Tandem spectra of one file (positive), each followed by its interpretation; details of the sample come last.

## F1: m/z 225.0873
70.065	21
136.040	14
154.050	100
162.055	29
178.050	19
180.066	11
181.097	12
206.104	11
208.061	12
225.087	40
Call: C10H13N2O4+; most likely C10H12N2O4 as [M+H]+. No structure assigned. Likely class: Benzene and substituted derivatives. Confidence 0.94. RT = 0.5 min.
Structure candidates for C10H12N2O4 [M+H]+, most likely first: 3-(3-aminopropanoylamino)-4-hydroxybenzoic acid, NCCC(=O)Nc1cc(C(=O)O)ccc1O, p=0.18; 5-(3-aminopropanoylamino)-2-hydroxybenzoic acid, NCCC(=O)Nc1ccc(O)c(C(=O)O)c1, p=0.11; NCCC(=O)c1cc(O)c(O)cc1NC=O (in silico), p=0.03; not listed, p=0.68
Peak formulas, by exact mass: 70.065 = C4H8N+; 136.040 = C7H6NO2+; 154.050 = C7H8NO3+; 162.055 = C9H8NO2+; 178.050 = C9H8NO3+; 180.066 = C9H10NO3+; 181.097 = C9H13N2O2+; 208.061 = C10H10NO4+; 225.087 = precursor

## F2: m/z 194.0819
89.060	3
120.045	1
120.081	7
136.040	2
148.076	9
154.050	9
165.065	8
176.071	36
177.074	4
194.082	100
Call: The ion is C10H12NO3+. Confidence 0.99. RT = 0.5 min.
Peak formulas, by exact mass: 89.060 = C4H9O2+; 120.081 = C8H10N+; 136.040 = C7H6NO2+; 148.076 = C9H10NO+; 154.050 = C7H8NO3+; 176.071 = C10H10NO2+; 194.082 = precursor

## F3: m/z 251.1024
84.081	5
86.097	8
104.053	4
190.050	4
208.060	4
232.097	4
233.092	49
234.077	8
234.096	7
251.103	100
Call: Best ion formula, uncertain: C12H15N2O4+. Confidence 0.61. RT = 0.5 min.
Peak formulas, by exact mass: 84.081 = C5H10N+; 190.050 = C10H8NO3+; 208.060 = C10H10NO4+; 233.092 = C12H13N2O3+; 234.077 = C12H12NO4+; 251.103 = precursor

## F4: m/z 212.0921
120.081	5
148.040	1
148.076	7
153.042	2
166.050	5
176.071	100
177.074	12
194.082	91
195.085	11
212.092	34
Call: The ion is C10H14NO4+. Likely class: Benzene and substituted derivatives. Confidence 1.00. RT = 0.5 min.
Peak formulas, by exact mass: 120.081 = C8H10N+; 148.076 = C9H10NO+; 166.050 = C8H8NO3+; 176.071 = C10H10NO2+; 194.082 = C10H12NO3+; 212.092 = precursor

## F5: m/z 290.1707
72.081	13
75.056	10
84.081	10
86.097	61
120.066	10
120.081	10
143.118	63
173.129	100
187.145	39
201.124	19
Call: C12H24N3O5+; most likely C12H23N3O5 as [M+H]+. No structure assigned. Confidence 0.98. RT = 0.5 min.
Structure candidates for C12H23N3O5 [M+H]+, most likely first: Leu-Ser-Ala, CC(C)CC(N)C(=O)NC(CO)C(=O)NC(C)C(=O)O, p=0.16; Ile-Ser-Ala, CCC(C)C(N)C(=O)NC(CO)C(=O)NC(C)C(=O)O, p=0.05; not listed, p=0.79
Peak formulas, by exact mass: 72.081 = C4H10N+; 75.056 = C2H7N2O+; 84.081 = C5H10N+; 86.097 = C5H12N+; 120.066 = C4H10NO3+; 120.081 = C8H10N+; 143.118 = C7H15N2O+; 173.129 = C8H17N2O2+; 187.145 = C9H19N2O2+; 201.124 = C9H17N2O3+

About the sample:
Organism: Homo sapiens
Mass spectrometer: Q Exactive
Preparation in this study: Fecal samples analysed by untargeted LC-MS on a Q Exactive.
Clinical group: inflammatory bowel disease
Material: feces
Project: IBD Stool Samples Metabolomics
